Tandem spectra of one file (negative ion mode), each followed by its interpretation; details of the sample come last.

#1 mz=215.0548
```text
215.0508,41.1
177.0390,24.0 = C6H9O6-
159.0285,17.1 = C6H7O5-
153.0538,17.8 = C8H9O3-
141.0543,12.5 = C7H9O3-
131.0335,26.2 = C5H7O4-
125.0591,15.3 = C7H9O2-
101.0229,71.9 = C4H5O3-
99.0073,24.2 = C4H3O3-
97.0280,70.1 = C5H5O2-
87.0436,58.4 = C4H7O2-
85.0280,100.0 = C4H5O2-
73.0280,14.9 = C3H5O2-
71.0124,24.0 = C3H3O2-
69.0331,68.4 = C4H5O-
59.0124,22.0 = C2H3O2-
```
Composition C9H11O6-; not identified further. Estimated probability 0.97. It comes off at 206 s. Collision energy 30.

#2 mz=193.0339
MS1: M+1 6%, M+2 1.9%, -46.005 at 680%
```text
173.0244,29.2
147.0282,100.0 = C5H7O5-
129.0180,18.6 = C5H5O4-
111.0072,4.3 = C5H3O3-
109.1030,4.4
99.0074,3.9 = C4H3O3-
85.0279,5.3 = C4H5O2-
75.0074,5.2 = C2H3O3-
59.0124,9.2 = C2H3O2-
58.9865,4.1
57.0330,5.5 = C3H5O-
```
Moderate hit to Ribono-1,4-lactone, O=C1OC(CO)C(O)C1O; C5H8O5 as [M+HCOO]-. The formula is firmer than the structure. (Organic oxygen compounds / Organooxygen compounds). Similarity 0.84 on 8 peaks. It comes off at 146 s. Collision energy 30.

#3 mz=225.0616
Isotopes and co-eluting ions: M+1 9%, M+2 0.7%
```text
225.0615,14.5 = C8H9N4O4- (precursor)
197.0665,100.0 = C7H9N4O3-
154.0606,30.5 = C6H8N3O2-
140.0449,18.1 = C5H6N3O2-
127.0496,37.3 = C5H7N2O2-
72.0438,9.5 = C3H6NO-
```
Composition C8H9N4O4-; not identified further. Class: Organonitrogen compounds. Estimated probability 1.00. It comes off at 138 s. Collision energy 30.

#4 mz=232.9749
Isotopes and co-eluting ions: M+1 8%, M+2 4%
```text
232.9748,18.4 = C7H5O7S- (precursor)
153.0176,100.0 = C7H5O4-
109.0278,16.8 = C6H5O2-
99.0437,3.1
96.9586,5.3 = HO4S-
```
Ion C7H5O7S-, likely [M-H]- of C7H6O7S; structure open. Class: Organic sulfuric acids and derivatives. Estimated probability 0.97. It comes off at 168 s. Collision energy 30.
Chance of each structure for C7H6O7S [M-H]-: 3,5-Dihydroxybenzoic acid sulfate, O=C(O)c1cc(O)cc(OS(=O)(=O)O)c1 37%; 4-Hydroxy-3-(sulfooxy)benzoic acid, O=C(O)c1ccc(O)c(OS(=O)(=O)O)c1 5%; O=C(O)c1ccc(OS(=O)(=O)O)c(O)c1 4%; none of these 54%

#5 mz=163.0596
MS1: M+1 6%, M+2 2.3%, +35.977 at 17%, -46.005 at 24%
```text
163.0596,76.1 = C6H11O5- (precursor)
119.0488,8.0
113.0231,7.9 = C5H5O3-
101.0227,100.0 = C4H5O3-
85.0281,18.6 = C4H5O2-
73.0280,15.9 = C3H5O2-
71.0123,32.7 = C3H3O2-
69.0329,3.7
59.0122,48.3 = C2H3O2-
```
Composition C6H11O5-; not identified further. Estimated probability 1.00. It comes off at 176 s. Collision energy 30.

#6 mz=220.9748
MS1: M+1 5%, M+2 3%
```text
220.9748,58.7 = C6H5O7S- (precursor)
141.0176,100.0 = C6H5O4-
139.0021,9.7
80.9635,4.3 = HO3S-
```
Ion C6H5O7S-, likely [M-H]- of C6H6O7S; structure open. Class: Organic sulfuric acids and derivatives. Estimated probability 0.98. It comes off at 178 s. Collision energy 30.
Chance of each structure for C6H6O7S [M-H]-: O=S(=O)(O)Oc1cc(O)c(O)c(O)c1 (in silico) 6%; O=S(=O)(O)Oc1ccc(O)c(O)c1O (in silico) 6%; none of these 88%

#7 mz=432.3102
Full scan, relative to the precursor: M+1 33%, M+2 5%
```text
432.3095,100.0 = C26H42NO4- (precursor)
388.3193,2.1 = C25H42NO2-
262.8130,2.5
74.0231,49.5 = C2H4NO2-
54.0651,1.8
```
Glycolithocholic acid, CC(CCC(=O)NCC(=O)O)C1CCC2C3CCC4CC(O)CCC4(C)C3CCC12C or a close isomer (C26H43NO4, [M-H]-). Class: Steroids and steroid derivatives. Estimated probability 0.91. It comes off at 153 s. Collision energy 30.
Chance of each structure for C26H43NO4 [M-H]-: Glycolithocholic acid, CC(CCC(=O)NCC(=O)O)C1CCC2C3CCC4CC(O)CCC4(C)C3CCC12C 47%; CC(CC(O)C(=O)NCC(=O)O)C1CCC2C3CCC4CCCCC4(C)C3CCC12C 5%; none of these 48%

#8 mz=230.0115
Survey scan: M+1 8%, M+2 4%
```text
230.0115,100.0 = C8H8NO5S- (precursor)
190.0378,4.4
186.0215,43.4 = C7H8NO3S-
150.0543,45.4 = C8H8NO2-
142.0315,98.6 = C6H8NOS-
114.0002,40.3 = C4H4NOS-
108.0437,15.9 = C6H6NO-
96.0438,15.6 = C5H6NO-
79.9557,20.0
```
Ion C8H8NO5S-, likely [M-H]- of C8H9NO5S; structure open. Estimated probability 1.00. It comes off at 177 s. Collision energy 30.
Chance of each structure for C8H9NO5S [M-H]-: Paracetamol sulfate, CC(=O)Nc1ccc(OS(=O)(=O)O)cc1 30%; O=C(O)C1CSC2(C(=O)O)CCC(=O)N12 4%; none of these 66%

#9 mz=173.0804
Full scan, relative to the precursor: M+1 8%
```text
173.0803,100.0 = C8H13O4- (precursor)
155.0695,1.8 = C8H11O3-
154.9465,1.2
142.9961,1.3
138.8589,1.4
136.8608,7.9
129.0905,5.2 = C7H13O2-
128.0456,0.9
127.0750,4.6 = C7H11O2-
112.9864,2.4
111.0797,3.8 = C7H11O-
111.0073,1.2 = C5H3O3-
99.9240,1.2
71.0120,4.2 = C3H3O2-
59.0121,5.4 = C2H3O2-
57.0329,7.9 = C3H5O-
```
Composition C8H13O4-; not identified further. Estimated probability 0.96. It comes off at 220 s. Collision energy 30.

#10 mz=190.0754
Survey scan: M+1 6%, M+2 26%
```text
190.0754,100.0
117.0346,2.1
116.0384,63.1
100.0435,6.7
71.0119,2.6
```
Unassigned. It comes off at 175 s. Collision energy 30.

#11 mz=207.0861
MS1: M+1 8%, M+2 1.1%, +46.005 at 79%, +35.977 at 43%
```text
207.0851,24.0 = C8H15O6- (precursor)
163.0596,100.0 = C6H11O5-
161.0444,6.3 = C6H9O5-
143.0336,3.8
131.0334,25.3 = C5H7O4-
113.0228,22.3 = C5H5O3-
101.0228,72.7 = C4H5O3-
97.0279,4.2 = C5H5O2-
89.0228,6.1 = C3H5O3-
85.0279,37.4 = C4H5O2-
73.0279,21.1 = C3H5O2-
71.0122,28.8 = C3H3O2-
59.0122,34.7 = C2H3O2-
57.0330,3.1
```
Composition C8H15O6-; not identified further. Estimated probability 1.00. It comes off at 188 s. Collision energy 30.

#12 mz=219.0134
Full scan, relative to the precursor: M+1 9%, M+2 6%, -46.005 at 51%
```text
172.9563,68.5
154.9458,85.4
129.0177,100.0 = C5H5O4-
111.0070,49.4 = C5H3O3-
99.0071,91.6 = C4H3O3-
73.0280,80.8 = C3H5O2-
71.0122,62.6 = C3H3O2-
57.0330,61.1 = C3H5O-
```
Composition C7H7O8-; not identified further. Estimated probability 0.97. It comes off at 176 s. Collision energy 30.

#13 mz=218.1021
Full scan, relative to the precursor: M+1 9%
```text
218.1026,26.4 = C9H16NO5- (precursor)
198.7752,8.6
146.0807,46.0 = C6H12NO3- from *NC(=O)C(O)C(C)(C)CO
140.0336,16.4 = C6H6NO3-
99.0073,4.1 = C4H3O3-
88.0388,100.0 = C3H6NO2-
71.0485,4.0
71.0122,4.4 = C3H3O2-
```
C9H17NO5, seen as [M-H]-; assigned to pantothenic acid, CC(C)(CO)C(O)C(=O)NCCC(=O)O. Class: Organooxygen compounds. Estimated probability 0.95. It comes off at 216 s. Collision energy 30.
Chance of each structure for C9H17NO5 [M-H]-: pantothenic acid, CC(C)(CO)C(O)C(=O)NCCC(=O)O 95%; none of these 5%

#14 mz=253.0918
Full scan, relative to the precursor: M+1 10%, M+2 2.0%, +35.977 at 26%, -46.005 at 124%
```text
207.0859,91.4 = C8H15O6-
198.9525,11.9
176.9418,7.8
163.0598,100.0 = C6H11O5-
101.0227,13.7 = C4H5O3-
98.0226,10.3
```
Composition C9H17O8-; not identified further. Estimated probability 0.99. It comes off at 189 s. Collision energy 30.

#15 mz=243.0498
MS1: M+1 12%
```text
225.1116,7.8
195.0651,12.5
181.1204,7.6
129.0178,100.0 = C5H5O4-
113.0232,39.6 = C5H5O3-
85.0278,8.1 = C4H5O2-
57.0330,55.1 = C3H5O-
```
Ion formula probably C10H11O7-. Estimated probability 0.68. It comes off at 129 s. Collision energy 30.

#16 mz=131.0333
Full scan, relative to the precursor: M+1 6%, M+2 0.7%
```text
131.0334,16.0 = C5H7O4- (precursor)
113.0226,4.6 = C5H5O3-
87.0435,100.0 = C4H7O2-
69.0331,11.2 = C4H5O-
```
Composition C5H7O4-; not identified further. Estimated probability 1.00. It comes off at 174 s. Collision energy 30.

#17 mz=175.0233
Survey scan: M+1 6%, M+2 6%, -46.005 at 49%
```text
175.0234,36.4 = C6H7O6- (precursor)
116.9267,3.8
115.0021,100.0 = C4H3O4-
87.0073,47.8 = C3H3O3-
71.0123,27.0 = C3H3O2-
59.0123,25.7 = C2H3O2-
```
Composition C6H7O6-; not identified further. Class: Dihydrofurans. Estimated probability 1.00. It comes off at 219 s. Collision energy 30.

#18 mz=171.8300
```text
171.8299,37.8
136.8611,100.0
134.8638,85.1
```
Unassigned. It comes off at 195 s. Collision energy 30.

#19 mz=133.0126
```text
133.0126,24.1 = C4H5O5- (precursor)
115.0021,100.0 = C4H3O4-
71.0120,70.9 = C3H3O2-
```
Composition C4H5O5-; not identified further. Estimated probability 0.92. It comes off at 174 s. Collision energy 30.

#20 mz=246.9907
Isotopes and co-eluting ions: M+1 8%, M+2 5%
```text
246.9909,15.1 = C8H7O7S- (precursor)
167.0333,100.0 = C8H7O4-
152.0098,16.1
123.0437,7.1 = C7H7O2-
96.9586,7.1 = HO4S-
```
[M-H]-, C8H8O7S, COc1cc(C(=O)O)ccc1OS(=O)(=O)O, vanillic acid sulfateacid lactone [level 2] Could also be 5-Methoxysalicylic acid sulfate (COc1ccc(OS(=O)(=O)O)c(C(=O)O)c1). Class: Benzenoids / Benzene and substituted derivatives. It comes off at 165 s. Collision energy 30.

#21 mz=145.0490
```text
115.9192,35.7
106.1374,18.1
101.0590,73.2 = C5H9O2-
83.0486,100.0 = C5H7O-
```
Composition C6H9O4-; not identified further. Class: Fatty Acyls. Estimated probability 1.00. It comes off at 132 s. Collision energy 30.

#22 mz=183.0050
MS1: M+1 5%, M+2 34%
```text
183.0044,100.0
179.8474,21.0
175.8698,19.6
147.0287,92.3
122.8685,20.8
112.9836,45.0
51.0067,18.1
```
Not annotated. It comes off at 146 s. Collision energy 30.

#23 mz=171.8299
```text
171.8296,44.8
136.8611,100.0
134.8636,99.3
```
Unknown. It comes off at 150 s. Collision energy 30.

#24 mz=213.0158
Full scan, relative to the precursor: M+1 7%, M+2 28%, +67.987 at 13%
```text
213.0148,10.3 = C6H10ClO6- (precursor)
197.9916,9.2
177.0390,100.0 = C6H9O6-
159.0281,10.1 = C6H7O5-
149.1151,29.1
147.0992,15.9
142.0036,4.5
141.0176,74.2 = C6H5O4-
129.0178,12.0 = C5H5O4-
97.0279,12.2 = C5H5O2-
93.0525,3.1
69.0330,14.7 = C4H5O-
64.9687,32.1
63.9609,11.6
```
Composition C6H10ClO6-; not identified further. Estimated probability 0.94. It comes off at 210 s. Collision energy 30.
Chance of each structure: Glucono-1,5-lactone, O=C1OC(CO)C(O)C(O)C1O as [M+Cl]- 8%; 1-chlorocyclohexane-1,2,3,4,5,6-hexol, OC1C(O)C(O)C(O)(Cl)C(O)C1O as [M-H]- 7%; myo-inosose-5, O=C1C(O)C(O)C(O)C(O)C1O as [M+Cl]- 4%; none of these 81%

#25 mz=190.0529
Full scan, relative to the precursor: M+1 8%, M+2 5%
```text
190.0528,48.0 = C7H12NO3S- (precursor)
148.0421,100.0 = C5H10NO2S-
142.0492,74.2 = C6H8NO3-
112.0385,10.3 = C5H6NO2-
98.0595,20.5 = C5H8NO-
84.0438,16.9 = C4H6NO-
```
N-acetyl-dl-methionine, C7H13NO3S, [M-H]-, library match (level 2). SMILES CSCCC(NC(C)=O)C(=O)O No standard was run, so an isomer is possible. Belongs to Organic acids and derivatives / Carboxylic acids and derivatives. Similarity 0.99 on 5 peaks. It comes off at 193 s. Collision energy 30.

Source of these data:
Sample origin: Homo sapiens
Acquired on: Thermo Q Exactive Plus Orbitrap
This injection: method: HILIC, negative mode; material: jejunum lumen supernatant; time: time point 7; factor: Time point 7
Project: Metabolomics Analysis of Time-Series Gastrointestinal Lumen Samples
